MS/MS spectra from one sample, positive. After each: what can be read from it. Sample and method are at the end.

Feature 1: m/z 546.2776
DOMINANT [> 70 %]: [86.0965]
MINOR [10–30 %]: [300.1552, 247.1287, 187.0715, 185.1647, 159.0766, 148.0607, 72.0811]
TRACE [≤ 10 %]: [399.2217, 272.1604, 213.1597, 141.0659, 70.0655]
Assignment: C23H40N5O10+; most likely C23H39N5O10 as [M+H]+. No structure assigned. tR 185 s.
Fragment ions: 70.0655: C4H8N+; 72.0811: C4H10N+; 86.0965: C5H12N+; 141.0659: C6H9N2O2+; 148.0607: C5H10NO4+; 159.0766: C6H11N2O3+; 185.1647: C10H21N2O+; 187.0715: C7H11N2O4+; 213.1597: C11H21N2O2+; 247.1287: C10H19N2O5+; 272.1604: C12H22N3O4+; 300.1552: C13H22N3O5+; 399.2217: C17H35O10+
Ranked candidates for C23H39N5O10 [M+H]+: CCC(C)C(NC(=O)C(CCC(=O)O)NC(=O)CN)C(=O)NC(C(=O)NC(CCC(=O)O)C(=O)O)C(C)C (in silico) (13%); something else (87%)

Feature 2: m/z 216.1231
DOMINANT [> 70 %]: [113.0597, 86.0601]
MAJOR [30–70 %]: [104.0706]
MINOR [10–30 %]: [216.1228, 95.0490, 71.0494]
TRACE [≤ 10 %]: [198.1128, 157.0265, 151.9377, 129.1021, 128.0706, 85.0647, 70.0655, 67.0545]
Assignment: Composition C10H18NO4+; not identified further. Likely class: Carboxylic acids and derivatives. tR 187 s.
Fragment ions: 67.0545: C5H7+; 71.0494: C4H7O+; 86.0601: C4H8NO+; 95.0490: C6H7O+; 104.0706: C4H10NO2+; 113.0597: C6H9O2+; 128.0706: C6H10NO2+ (C4H8O2 lost); 198.1128: C10H16NO3+ (H2O lost); 216.1228: C10H18NO4+ precursor

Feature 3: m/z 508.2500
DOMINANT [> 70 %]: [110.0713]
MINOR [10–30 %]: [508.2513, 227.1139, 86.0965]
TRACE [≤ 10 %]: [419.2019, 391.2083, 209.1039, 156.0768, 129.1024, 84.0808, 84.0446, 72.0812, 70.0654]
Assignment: C22H34N7O7+; most likely C22H33N7O7 as [M+H]+. No structure assigned. Likely class: Polypeptides. tR 190 s.
Fragment ions: 70.0654: C4H8N+; 72.0812: C4H10N+; 84.0808: C5H10N+; 86.0965: C5H12N+; 110.0713: C5H8N3+; 129.1024: C6H13N2O+; 209.1039: C9H13N4O2+; 227.1139: C9H15N4O3+; 391.2083: C18H27N6O4+; 419.2019: C19H27N6O5+ (C3H7NO2 lost); 508.2513: C22H34N7O7+ precursor
Ranked candidates for C22H33N7O7 [M+H]+: CCC(C)C(NC(=O)CNC(=O)C1CCC(=O)N1)C(=O)NC(Cc1cnc[nH]1)C(=O)NC(C)C(=O)O (in silico) (21%); something else (79%)

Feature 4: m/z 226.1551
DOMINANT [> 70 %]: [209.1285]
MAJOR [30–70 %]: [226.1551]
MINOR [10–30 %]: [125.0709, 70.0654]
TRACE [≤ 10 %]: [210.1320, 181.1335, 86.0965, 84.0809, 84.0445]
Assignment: C11H20N3O2+; most likely C11H19N3O2 as [M+H]+. No structure assigned. Likely class: Carboxylic acids and derivatives. tR 191 s.
Fragment ions: 70.0654: C4H8N+; 84.0809: C5H10N+; 86.0965: C5H12N+; 125.0709: C6H9N2O+; 181.1335: C10H17N2O+ (CH3NO lost); 209.1285: C11H17N2O2+ (NH3 lost); 226.1551: C11H20N3O2+ precursor
Ranked candidates for C11H19N3O2 [M+H]+: NCCCCC1NC(=O)C2CCCN2C1=O (30%); something else (70%)

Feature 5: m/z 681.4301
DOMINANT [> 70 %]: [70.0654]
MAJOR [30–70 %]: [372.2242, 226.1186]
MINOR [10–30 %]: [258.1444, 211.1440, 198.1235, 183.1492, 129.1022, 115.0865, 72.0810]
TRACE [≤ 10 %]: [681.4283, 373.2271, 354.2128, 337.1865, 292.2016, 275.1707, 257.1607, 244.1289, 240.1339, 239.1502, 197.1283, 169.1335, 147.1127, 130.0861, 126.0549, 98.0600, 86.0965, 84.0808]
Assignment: C32H57N8O8+; most likely C32H56N8O8 as [M+H]+. No structure assigned. tR 197 s.
Fragment ions: 70.0654: C4H8N+; 72.0810: C4H10N+; 84.0808: C5H10N+; 86.0965: C5H12N+; 115.0865: C5H11N2O+; 129.1022: C6H13N2O+; 147.1127: C6H15N2O2+; 169.1335: C9H17N2O+; 183.1492: C10H19N2O+; 197.1283: C10H17N2O2+; 198.1235: C9H16N3O2+; 211.1440: C11H19N2O2+; 226.1186: C10H16N3O3+; 239.1502: C11H19N4O2+; 240.1339: C11H18N3O3+; 244.1289: C10H18N3O4+; 257.1607: C11H21N4O3+; 258.1444: C11H20N3O4+; 275.1707: C11H23N4O4+; 292.2016: C16H26N3O2+; 372.2242: C16H30N5O5+; 681.4283: C32H57N8O8+ precursor
Ranked candidates for C32H56N8O8 [M+H]+: CC(C)CC(N)C(=O)N1CCCC1C(=O)NC(C(=O)N1CCCC1C(=O)NC(CCC(N)=O)C(=O)NC(CCCCN)C(=O)O)C(C)C (8%); CCC(C)C(NC(=O)C1CCCN1C(=O)C(N)C(C)C)C(=O)N1CCCC1C(=O)NC(CCC(N)=O)C(=O)NC(CCCCN)C(=O)O (in silico) (3%); something else (89%)

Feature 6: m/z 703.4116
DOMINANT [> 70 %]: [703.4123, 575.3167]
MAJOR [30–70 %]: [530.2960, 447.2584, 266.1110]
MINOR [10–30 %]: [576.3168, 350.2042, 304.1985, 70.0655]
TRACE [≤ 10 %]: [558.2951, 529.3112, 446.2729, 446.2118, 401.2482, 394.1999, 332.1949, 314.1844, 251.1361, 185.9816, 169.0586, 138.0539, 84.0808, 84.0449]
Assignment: C32H56N8NaO8+; most likely C32H56N8O8 as [M+Na]+. No structure assigned. This ion alone may not settle the call. tR 197 s.
Fragment ions: 70.0655: C4H8N+; 266.1110: C10H17N3NaO4+; 703.4123: C32H56N8NaO8+ precursor

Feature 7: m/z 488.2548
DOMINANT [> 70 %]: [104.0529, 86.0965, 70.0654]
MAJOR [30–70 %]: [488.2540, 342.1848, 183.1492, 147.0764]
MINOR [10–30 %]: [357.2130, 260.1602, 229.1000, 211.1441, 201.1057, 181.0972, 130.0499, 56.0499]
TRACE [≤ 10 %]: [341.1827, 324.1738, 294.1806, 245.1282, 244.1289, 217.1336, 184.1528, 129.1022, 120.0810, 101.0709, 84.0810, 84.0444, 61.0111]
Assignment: C21H38N5O6S+; most likely C21H37N5O6S as [M+H]+. No structure assigned. Likely class: Polypeptides. tR 199 s.
Fragment ions: 56.0499: C3H6N+; 70.0654: C4H8N+; 84.0444: C4H6NO+; 84.0810: C5H10N+; 86.0965: C5H12N+; 104.0529: C4H10NS+; 120.0810: C8H10N+; 129.1022: C6H13N2O+; 130.0499: C5H8NO3+; 147.0764: C5H11N2O3+; 181.0972: C9H13N2O2+; 183.1492: C10H19N2O+; 201.1057: C9H17N2OS+; 211.1441: C11H19N2O2+; 217.1336: C13H17N2O+; 229.1000: C10H17N2O2S+; 244.1289: C10H18N3O4+; 245.1282: C14H17N2O2+; 260.1602: C11H22N3O4+; 294.1806: C15H24N3O3+; 342.1848: C16H28N3O3S+; 357.2130: C16H29N4O5+; 488.2540: C21H38N5O6S+ precursor
Ranked candidates for C21H37N5O6S [M+H]+: CCC(C)C(NC(=O)C1CCCN1C(=O)C(N)CCSC)C(=O)NC(CCC(N)=O)C(=O)O (in silico) (9%); CSCCC(N)C(=O)N1CCCC1C(=O)NC(CC(C)C)C(=O)NC(CCC(N)=O)C(=O)O (in silico) (3%); something else (88%)

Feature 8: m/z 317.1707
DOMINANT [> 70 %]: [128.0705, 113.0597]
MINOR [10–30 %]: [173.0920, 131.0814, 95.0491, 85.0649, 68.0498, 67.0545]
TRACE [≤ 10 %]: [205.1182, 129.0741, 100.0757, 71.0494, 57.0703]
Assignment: C14H25N2O6+; most likely C14H24N2O6 as [M+H]+. No structure assigned. Likely class: Carboxylic acids and derivatives. tR 203 s.
Fragment ions: 67.0545: C5H7+; 68.0498: C4H6N+; 71.0494: C4H7O+; 85.0649: C5H9O+; 95.0491: C6H7O+; 100.0757: C5H10NO+; 113.0597: C6H9O2+; 128.0705: C6H10NO2+; 131.0814: C5H11N2O2+; 173.0920: C7H13N2O3+; 205.1182: C8H17N2O4+
Ranked candidates for C14H24N2O6 [M+H]+: COC(=O)C(CCCN(O)C(=O)C=C(C)CCO)NC(C)=O (in silico) (17%); CON(CCCC(NC(C)=O)C(=O)O)C(=O)C=C(C)CCO (in silico) (3%); something else (80%)

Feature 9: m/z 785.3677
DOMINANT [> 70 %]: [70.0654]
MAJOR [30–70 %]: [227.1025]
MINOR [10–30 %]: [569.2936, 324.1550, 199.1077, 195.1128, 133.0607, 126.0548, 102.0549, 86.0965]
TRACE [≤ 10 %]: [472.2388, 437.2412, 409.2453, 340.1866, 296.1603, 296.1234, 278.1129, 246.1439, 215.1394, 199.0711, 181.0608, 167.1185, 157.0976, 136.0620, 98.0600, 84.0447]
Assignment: C33H53N8O14+; most likely C33H52N8O14 as [M+H]+. No structure assigned. Likely class: Polypeptides. tR 208 s.
Fragment ions: 70.0654: C4H8N+; 84.0447: C4H6NO+; 86.0965: C5H12N+; 98.0600: C5H8NO+; 102.0549: C4H8NO2+; 126.0548: C6H8NO2+; 133.0607: C4H9N2O3+; 136.0620: C5H6N5+; 157.0976: C7H13N2O2+; 167.1185: C9H15N2O+; 181.0608: C8H9N2O3+; 195.1128: C10H15N2O2+; 199.0711: C8H11N2O4+; 199.1077: C9H15N2O3+; 215.1394: C10H19N2O3+; 227.1025: C10H15N2O4+; 246.1439: C10H20N3O4+; 296.1234: C13H18N3O5+; 296.1603: C14H22N3O4+; 324.1550: C15H22N3O5+
Ranked candidates for C33H52N8O14 [M+H]+: CC(C)CC(NC(=O)C(CCC(=O)O)NC(=O)C1CCCN1C(=O)C1CCCN1C(=O)C(CO)NC(=O)C(N)CCC(=O)O)C(=O)NC(CC(N)=O)C(=O)O (in silico) (10%); CCC(C)C(NC(=O)C(CCC(=O)O)NC(=O)C1CCCN1C(=O)C1CCCN1C(=O)C(CO)NC(=O)C(N)CCC(=O)O)C(=O)NC(CC(N)=O)C(=O)O (in silico) (4%); something else (86%)

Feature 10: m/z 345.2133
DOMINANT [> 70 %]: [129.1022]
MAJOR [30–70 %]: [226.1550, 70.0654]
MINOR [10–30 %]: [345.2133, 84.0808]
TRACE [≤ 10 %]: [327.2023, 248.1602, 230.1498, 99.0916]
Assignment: C15H29N4O5+; most likely C15H28N4O5 as [M+H]+. No structure assigned. Likely class: Polypeptides. tR 209 s.
Fragment ions: 70.0654: C4H8N+; 84.0808: C5H10N+; 99.0916: C5H11N2+; 129.1022: C6H13N2O+; 226.1550: C11H20N3O2+; 248.1602: C10H22N3O4+ (C5H7NO lost); 327.2023: C15H27N4O4+ (H2O lost); 345.2133: C15H29N4O5+ precursor
Ranked candidates for C15H28N4O5 [M+H]+: Pro-Lys-Thr, CC(O)C(NC(=O)C(CCCCN)NC(=O)C1CCCN1)C(=O)O (46%); something else (54%)

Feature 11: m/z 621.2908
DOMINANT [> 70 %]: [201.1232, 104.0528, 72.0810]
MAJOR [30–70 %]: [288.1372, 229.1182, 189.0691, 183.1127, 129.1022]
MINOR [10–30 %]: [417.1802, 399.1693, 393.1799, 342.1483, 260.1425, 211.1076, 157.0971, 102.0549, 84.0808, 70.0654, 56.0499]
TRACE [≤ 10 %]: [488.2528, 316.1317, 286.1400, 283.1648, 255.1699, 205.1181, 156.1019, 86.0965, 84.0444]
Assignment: C25H45N6O10S+; most likely C25H44N6O10S as [M+H]+. No structure assigned. tR 214 s.
Fragment ions: 56.0499: C3H6N+; 70.0654: C4H8N+; 72.0810: C4H10N+; 84.0444: C4H6NO+; 84.0808: C5H10N+; 86.0965: C5H12N+; 102.0549: C4H8NO2+; 104.0528: C4H10NS+; 129.1022: C6H13N2O+; 156.1019: C8H14NO2+; 157.0971: C7H13N2O2+; 183.1127: C9H15N2O2+; 201.1232: C9H17N2O3+; 205.1181: C8H17N2O4+; 211.1076: C10H15N2O3+; 229.1182: C10H17N2O4+; 255.1699: C13H23N2O3+; 283.1648: C14H23N2O4+; 286.1400: C12H20N3O5+; 316.1317: C13H22N3O4S+; 342.1483: C15H24N3O4S+

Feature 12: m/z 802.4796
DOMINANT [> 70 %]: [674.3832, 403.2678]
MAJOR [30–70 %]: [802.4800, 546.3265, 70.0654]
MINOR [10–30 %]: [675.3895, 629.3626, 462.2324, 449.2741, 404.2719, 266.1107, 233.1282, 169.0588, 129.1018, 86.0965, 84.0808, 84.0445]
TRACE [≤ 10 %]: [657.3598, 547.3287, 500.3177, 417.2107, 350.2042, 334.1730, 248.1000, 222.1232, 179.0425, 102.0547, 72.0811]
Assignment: C37H65N9NaO9+; most likely C37H65N9O9 as [M+Na]+. No structure assigned. Likely class: Carboxylic acids and derivatives. This ion alone may not settle the call. tR 214 s.
Fragment ions: 70.0654: C4H8N+; 72.0811: C4H10N+; 84.0445: C4H6NO+; 84.0808: C5H10N+; 86.0965: C5H12N+; 102.0547: C4H8NO2+; 129.1018: C6H13N2O+; 222.1232: C11H16N3O2+; 233.1282: C13H17N2O2+; 674.3832: C31H53N7NaO8+; 802.4800: C37H65N9NaO9+ precursor

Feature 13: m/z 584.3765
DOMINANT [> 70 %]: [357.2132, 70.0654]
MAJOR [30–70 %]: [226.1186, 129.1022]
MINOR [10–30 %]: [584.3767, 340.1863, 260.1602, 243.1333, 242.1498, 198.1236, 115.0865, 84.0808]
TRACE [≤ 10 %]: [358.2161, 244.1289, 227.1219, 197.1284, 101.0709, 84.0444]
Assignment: C27H50N7O7+; most likely C27H49N7O7 as [M+H]+. No structure assigned. tR 215 s.
Fragment ions: 70.0654: C4H8N+; 84.0808: C5H10N+; 115.0865: C5H11N2O+; 129.1022: C6H13N2O+; 197.1284: C10H17N2O2+; 198.1236: C9H16N3O2+; 226.1186: C10H16N3O3+; 242.1498: C11H20N3O3+; 243.1333: C11H19N2O4+; 244.1289: C10H18N3O4+; 260.1602: C11H22N3O4+; 340.1863: C16H26N3O5+; 357.2132: C16H29N4O5+; 584.3767: C27H50N7O7+ precursor
Ranked candidates for C27H49N7O7 [M+H]+: CC(C)CC(NC(=O)C(CCC(N)=O)NC(=O)C1CCCN1C(=O)C(NC(=O)C(N)CCCCN)C(C)C)C(=O)O (in silico) (9%); CCC(C)C(NC(=O)C(CCC(N)=O)NC(=O)C1CCCN1C(=O)C(NC(=O)C(N)CCCCN)C(C)C)C(=O)O (in silico) (3%); something else (88%)

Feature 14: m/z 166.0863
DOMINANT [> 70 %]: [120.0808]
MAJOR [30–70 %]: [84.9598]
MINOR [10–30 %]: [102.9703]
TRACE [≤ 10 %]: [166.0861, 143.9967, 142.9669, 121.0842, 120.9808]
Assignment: Composition C9H12NO2+; not identified further. Possibly formed in the source. tR 218 s.
Fragment ions: 120.0808: C8H10N+ (CH2O2 lost); 166.0861: C9H12NO2+ precursor

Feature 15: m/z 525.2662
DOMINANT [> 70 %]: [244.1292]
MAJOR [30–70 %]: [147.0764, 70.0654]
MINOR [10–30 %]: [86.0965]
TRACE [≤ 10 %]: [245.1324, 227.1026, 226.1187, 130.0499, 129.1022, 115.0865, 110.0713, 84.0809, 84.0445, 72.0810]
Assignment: Composition C23H37N6O8+; not identified further. tR 218 s.
Fragment ions: 70.0654: C4H8N+; 84.0809: C5H10N+; 86.0965: C5H12N+; 115.0865: C5H11N2O+; 130.0499: C5H8NO3+; 147.0764: C5H11N2O3+; 226.1187: C10H16N3O3+; 227.1026: C10H15N2O4+; 244.1292: C10H18N3O4+

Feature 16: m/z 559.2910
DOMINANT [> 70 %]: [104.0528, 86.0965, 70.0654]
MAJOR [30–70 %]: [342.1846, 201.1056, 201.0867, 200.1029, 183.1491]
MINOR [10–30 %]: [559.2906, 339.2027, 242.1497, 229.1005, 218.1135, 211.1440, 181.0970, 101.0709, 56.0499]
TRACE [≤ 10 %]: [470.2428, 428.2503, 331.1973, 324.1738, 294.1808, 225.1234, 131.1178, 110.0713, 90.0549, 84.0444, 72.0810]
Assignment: C24H43N6O7S+; most likely C24H42N6O7S as [M+H]+. No structure assigned. Likely class: Polypeptides. tR 221 s.
Fragment ions: 56.0499: C3H6N+; 70.0654: C4H8N+; 72.0810: C4H10N+; 84.0444: C4H6NO+; 86.0965: C5H12N+; 90.0549: C3H8NO2+; 101.0709: C4H9N2O+; 104.0528: C4H10NS+; 110.0713: C5H8N3+; 131.1178: C6H15N2O+; 181.0970: C9H13N2O2+; 183.1491: C10H19N2O+; 200.1029: C8H14N3O3+; 201.0867: C8H13N2O4+; 201.1056: C9H17N2OS+; 211.1440: C11H19N2O2+; 218.1135: C8H16N3O4+; 242.1497: C11H20N3O3+; 294.1808: C15H24N3O3+; 324.1738: C16H26N3O2S+; 331.1973: C14H27N4O5+; 339.2027: C16H27N4O4+; 342.1846: C16H28N3O3S+; 428.2503: C19H34N5O6+; 470.2428: C21H36N5O5S+ (C3H7NO2 lost); 559.2906: C24H43N6O7S+ precursor
Ranked candidates for C24H42N6O7S [M+H]+: CCC(C)C(NC(=O)C1CCCN1C(=O)C(N)CCSC)C(=O)NC(CCC(N)=O)C(=O)NC(C)C(=O)O (29%); CSCCC(N)C(=O)N1CCCC1C(=O)NC(CC(C)C)C(=O)NC(CCC(N)=O)C(=O)NC(C)C(=O)O (in silico) (5%); something else (66%)

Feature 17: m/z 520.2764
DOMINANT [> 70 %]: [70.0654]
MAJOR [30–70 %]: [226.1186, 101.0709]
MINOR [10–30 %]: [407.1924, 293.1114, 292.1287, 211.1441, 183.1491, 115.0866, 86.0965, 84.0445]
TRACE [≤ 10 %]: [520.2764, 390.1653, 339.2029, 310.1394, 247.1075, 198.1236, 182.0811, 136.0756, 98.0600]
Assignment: C25H38N5O7+; most likely C25H37N5O7 as [M+H]+. No structure assigned. tR 222 s.
Fragment ions: 70.0654: C4H8N+; 84.0445: C4H6NO+; 86.0965: C5H12N+; 98.0600: C5H8NO+; 101.0709: C4H9N2O+; 115.0866: C5H11N2O+; 136.0756: C8H10NO+; 182.0811: C9H12NO3+; 183.1491: C10H19N2O+; 198.1236: C9H16N3O2+; 211.1441: C11H19N2O2+; 226.1186: C10H16N3O3+; 247.1075: C13H15N2O3+; 292.1287: C14H18N3O4+; 293.1114: C12H15N5O4+•; 310.1394: C14H20N3O5+; 407.1924: C19H27N4O6+; 520.2764: C25H38N5O7+ precursor

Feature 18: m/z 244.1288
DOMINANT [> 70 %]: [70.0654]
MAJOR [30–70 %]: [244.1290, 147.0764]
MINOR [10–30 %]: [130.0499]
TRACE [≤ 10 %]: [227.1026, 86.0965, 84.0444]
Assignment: Composition C10H18N3O4+; not identified further. Likely class: Carboxylic acids and derivatives. tR 223 s.
Fragment ions: 70.0654: C4H8N+; 86.0965: C5H12N+; 130.0499: C5H8NO3+; 147.0764: C5H11N2O3+ (C5H7NO lost); 227.1026: C10H15N2O4+ (NH3 lost); 244.1290: C10H18N3O4+ precursor

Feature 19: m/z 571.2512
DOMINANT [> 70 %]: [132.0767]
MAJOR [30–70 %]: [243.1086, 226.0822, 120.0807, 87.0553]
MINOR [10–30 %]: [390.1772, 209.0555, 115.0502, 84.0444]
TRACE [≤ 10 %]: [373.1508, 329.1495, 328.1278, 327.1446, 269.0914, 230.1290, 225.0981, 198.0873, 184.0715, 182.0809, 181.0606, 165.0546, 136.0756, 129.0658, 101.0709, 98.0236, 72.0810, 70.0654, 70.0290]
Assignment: C27H35N6O8+; most likely C27H34N6O8 as [M+H]+. No structure assigned. Likely class: Polypeptides. tR 224 s.
Fragment ions: 70.0290: C3H4NO+; 70.0654: C4H8N+; 84.0444: C4H6NO+; 87.0553: C3H7N2O+; 98.0236: C4H4NO2+; 101.0709: C4H9N2O+; 115.0502: C4H7N2O2+; 120.0807: C8H10N+; 129.0658: C5H9N2O2+; 132.0767: C4H10N3O2+; 136.0756: C8H10NO+; 165.0546: C9H9O3+; 181.0606: C8H9N2O3+; 182.0809: C9H12NO3+; 184.0715: C7H10N3O3+; 198.0873: C8H12N3O3+; 209.0555: C9H9N2O4+; 226.0822: C9H12N3O4+; 243.1086: C9H15N4O4+; 269.0914: C15H13N2O3+; 373.1508: C18H21N4O5+; 390.1772: C18H24N5O5+
Ranked candidates for C27H34N6O8 [M+H]+: NC(=O)CCC(NC(=O)C(N)CC(N)=O)C(=O)NC(Cc1ccccc1)C(=O)NC(Cc1ccc(O)cc1)C(=O)O (in silico) (22%); something else (78%)

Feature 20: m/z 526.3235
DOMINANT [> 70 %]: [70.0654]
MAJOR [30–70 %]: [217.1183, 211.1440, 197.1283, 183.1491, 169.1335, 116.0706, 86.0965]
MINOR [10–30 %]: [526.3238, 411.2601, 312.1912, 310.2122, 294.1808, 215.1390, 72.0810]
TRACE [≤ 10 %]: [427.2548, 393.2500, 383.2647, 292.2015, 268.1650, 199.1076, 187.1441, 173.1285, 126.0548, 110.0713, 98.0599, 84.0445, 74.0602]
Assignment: C25H44N5O7+; most likely C25H43N5O7 as [M+H]+. No structure assigned. Likely class: Polypeptides. tR 224 s.
Fragment ions: 70.0654: C4H8N+; 72.0810: C4H10N+; 74.0602: C3H8NO+; 84.0445: C4H6NO+; 86.0965: C5H12N+; 98.0599: C5H8NO+; 116.0706: C5H10NO2+; 126.0548: C6H8NO2+; 169.1335: C9H17N2O+; 173.1285: C8H17N2O2+; 183.1491: C10H19N2O+; 197.1283: C10H17N2O2+; 199.1076: C9H15N2O3+; 211.1440: C11H19N2O2+; 215.1390: C10H19N2O3+; 217.1183: C9H17N2O4+; 268.1650: C13H22N3O3+; 292.2015: C16H26N3O2+; 294.1808: C15H24N3O3+; 310.2122: C16H28N3O3+; 312.1912: C15H26N3O4+; 383.2647: C19H35N4O4+; 393.2500: C20H33N4O4+; 411.2601: C20H35N4O5+; 427.2548: C20H35N4O6+ (C5H9NO lost); 526.3238: C25H44N5O7+ precursor

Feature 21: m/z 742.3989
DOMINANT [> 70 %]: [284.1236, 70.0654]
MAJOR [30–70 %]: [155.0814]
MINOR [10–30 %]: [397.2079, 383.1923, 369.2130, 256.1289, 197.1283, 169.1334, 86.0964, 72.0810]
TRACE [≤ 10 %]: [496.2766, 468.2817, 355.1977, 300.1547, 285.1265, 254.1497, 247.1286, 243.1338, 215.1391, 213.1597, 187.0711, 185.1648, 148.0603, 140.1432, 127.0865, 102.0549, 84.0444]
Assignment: C33H56N7O12+; most likely C33H55N7O12 as [M+H]+. No structure assigned. tR 228 s.
Fragment ions: 70.0654: C4H8N+; 72.0810: C4H10N+; 84.0444: C4H6NO+; 86.0964: C5H12N+; 102.0549: C4H8NO2+; 127.0865: C6H11N2O+; 140.1432: C9H18N+; 148.0603: C5H10NO4+; 155.0814: C7H11N2O2+; 169.1334: C9H17N2O+; 185.1648: C10H21N2O+; 187.0711: C7H11N2O4+; 197.1283: C10H17N2O2+; 213.1597: C11H21N2O2+; 215.1391: C10H19N2O3+; 243.1338: C11H19N2O4+; 247.1286: C10H19N2O5+; 254.1497: C12H20N3O3+; 256.1289: C11H18N3O4+; 284.1236: C12H18N3O5+; 300.1547: C13H22N3O5+
Ranked candidates for C33H55N7O12 [M+H]+: CCC(C)C(NC(=O)C(CCC(=O)O)NC(=O)CNC(=O)C1CCCN1C(=O)C(N)C(C)C)C(=O)NC(C(=O)NC(CCC(=O)O)C(=O)O)C(C)C (43%); CC(C)CC(NC(=O)C(CCC(=O)O)NC(=O)CNC(=O)C1CCCN1C(=O)C(N)C(C)C)C(=O)NC(C(=O)NC(CCC(=O)O)C(=O)O)C(C)C (in silico) (3%); something else (54%)

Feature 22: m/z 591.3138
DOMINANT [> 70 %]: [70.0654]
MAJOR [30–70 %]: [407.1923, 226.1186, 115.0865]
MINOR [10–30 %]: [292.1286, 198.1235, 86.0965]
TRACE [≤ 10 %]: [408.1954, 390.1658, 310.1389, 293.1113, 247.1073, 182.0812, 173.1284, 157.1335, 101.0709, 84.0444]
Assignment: C28H43N6O8+; most likely C28H42N6O8 as [M+H]+. No structure assigned. tR 228 s.
Fragment ions: 70.0654: C4H8N+; 84.0444: C4H6NO+; 86.0965: C5H12N+; 101.0709: C4H9N2O+; 115.0865: C5H11N2O+; 157.1335: C8H17N2O+; 198.1235: C9H16N3O2+; 226.1186: C10H16N3O3+; 247.1073: C13H15N2O3+; 292.1286: C14H18N3O4+; 310.1389: C14H20N3O5+; 390.1658: C19H24N3O6+; 407.1923: C19H27N4O6+
Ranked candidates for C28H42N6O8 [M+H]+: CCC(C)C(NC(=O)C(C)N)C(=O)N1CCCC1C(=O)NC(CCC(N)=O)C(=O)NC(Cc1ccc(O)cc1)C(=O)O (in silico) (9%); CC(C)CC(NC(=O)C(C)N)C(=O)N1CCCC1C(=O)NC(CCC(N)=O)C(=O)NC(Cc1ccc(O)cc1)C(=O)O (in silico) (3%); something else (88%)

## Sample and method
Source given for the study: food fermentation metagenome
Mass spectrometer: Q Exactive
Preparation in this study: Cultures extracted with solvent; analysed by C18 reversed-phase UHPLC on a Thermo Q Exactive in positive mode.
Method: C18 RP-UHPLC positive, Q Exactive
Title: cheese cultures - Jan 2018
